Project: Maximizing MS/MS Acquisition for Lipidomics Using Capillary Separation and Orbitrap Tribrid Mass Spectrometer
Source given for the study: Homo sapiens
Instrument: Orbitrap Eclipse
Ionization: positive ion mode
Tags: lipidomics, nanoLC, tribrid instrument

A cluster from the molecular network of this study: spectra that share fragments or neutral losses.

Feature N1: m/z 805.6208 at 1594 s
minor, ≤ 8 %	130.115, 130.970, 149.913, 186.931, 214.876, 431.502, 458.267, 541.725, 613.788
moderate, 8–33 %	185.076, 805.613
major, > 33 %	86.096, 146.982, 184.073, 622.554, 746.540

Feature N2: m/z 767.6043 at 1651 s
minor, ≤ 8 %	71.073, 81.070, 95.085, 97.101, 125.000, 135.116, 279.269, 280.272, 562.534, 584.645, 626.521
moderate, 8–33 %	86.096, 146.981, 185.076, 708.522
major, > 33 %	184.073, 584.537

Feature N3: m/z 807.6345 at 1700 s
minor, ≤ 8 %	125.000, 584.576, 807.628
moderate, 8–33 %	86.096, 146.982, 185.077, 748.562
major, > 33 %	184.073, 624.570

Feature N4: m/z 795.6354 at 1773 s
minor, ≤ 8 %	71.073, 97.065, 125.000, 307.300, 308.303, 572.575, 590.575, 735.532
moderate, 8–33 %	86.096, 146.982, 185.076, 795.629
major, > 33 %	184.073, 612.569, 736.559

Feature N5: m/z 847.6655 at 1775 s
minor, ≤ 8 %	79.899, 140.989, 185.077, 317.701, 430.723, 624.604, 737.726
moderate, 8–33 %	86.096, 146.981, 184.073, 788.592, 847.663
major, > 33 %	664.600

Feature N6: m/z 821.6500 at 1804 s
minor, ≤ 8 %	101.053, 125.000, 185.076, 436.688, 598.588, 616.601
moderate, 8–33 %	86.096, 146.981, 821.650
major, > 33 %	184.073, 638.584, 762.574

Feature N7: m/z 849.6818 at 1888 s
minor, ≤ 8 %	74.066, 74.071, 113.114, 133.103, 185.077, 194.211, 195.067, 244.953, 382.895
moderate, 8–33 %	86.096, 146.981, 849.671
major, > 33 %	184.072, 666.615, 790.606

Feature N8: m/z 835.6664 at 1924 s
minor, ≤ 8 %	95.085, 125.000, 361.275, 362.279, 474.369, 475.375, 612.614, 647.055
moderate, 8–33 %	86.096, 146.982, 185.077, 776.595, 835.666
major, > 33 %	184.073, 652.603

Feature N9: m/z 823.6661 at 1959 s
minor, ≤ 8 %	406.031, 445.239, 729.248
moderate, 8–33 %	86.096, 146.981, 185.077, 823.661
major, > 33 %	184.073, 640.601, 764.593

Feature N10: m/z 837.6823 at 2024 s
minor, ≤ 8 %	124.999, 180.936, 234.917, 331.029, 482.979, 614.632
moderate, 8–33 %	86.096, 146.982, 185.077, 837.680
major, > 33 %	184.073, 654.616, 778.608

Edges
N4 to N6: +26.015, +C2H2
N4 to N8: +40.031, +C3H4
N4 to N9: +28.031, +C2H4
N2 to N4: +28.031, +C2H4
N4 to N7: +54.046, +C4H6
N6 to N5: +26.016, +C2H2
N1 to N6: +16.029, +CH4
N3 to N8: +28.032, +C2H4
N8 to N10: +2.016, +H2

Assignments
N4: Peaks explained: 736.559 C41H80NNaO6P+, 146.982 C2H5NaO4P+, 86.096 C5H12N+. Ion C44H89N2NaO6P+, likely [M+Na]+ of C44H89N2O6P; structure open.
N6: Ion C46H91N2NaO6P+, likely [M+Na]+ of C46H91N2O6P; structure open.
N8: Main product ions: 146.982 C2H5NaO4P+, 86.096 C5H12N+. Ion formula C47H93N2NaO6P+; adduct and structure open. Likely class: Sphingolipids.
N9: Fragments: 764.593 C43H84NNaO6P+, 86.096 C5H12N+. Ion formula C46H93N2NaO6P+; adduct and structure open.
N2: Ion formula C42H85N2NaO6P+; adduct and structure open. Another ion of the same compound would help confirm this.
N7: Fragments: 790.606 C45H86NNaO6P+, 146.981 C2H5NaO4P+, 86.096 C5H12N+. Lipid SM 43:2;O2 (C48H95N2O6P, [M+Na]+); chains and positions are not fixed.
N5: Ion C48H93N2NaO6P+, likely [M+Na]+ of C48H93N2O6P; structure open.
N1: Lipid SM 40:3;O2 (C45H87N2O6P, [M+Na]+); chains and positions are not fixed.
N3: Fragments: 748.562 C42H80NNaO6P+, 624.570 C42H74NO2+, 146.982 C2H5NaO4P+, 86.096 C5H12N+. Ion formula C45H89N2NaO6P+; adduct and structure open. Likely class: Sphingolipids.
N10: Ion formula C47H95N2NaO6P+; adduct and structure open.
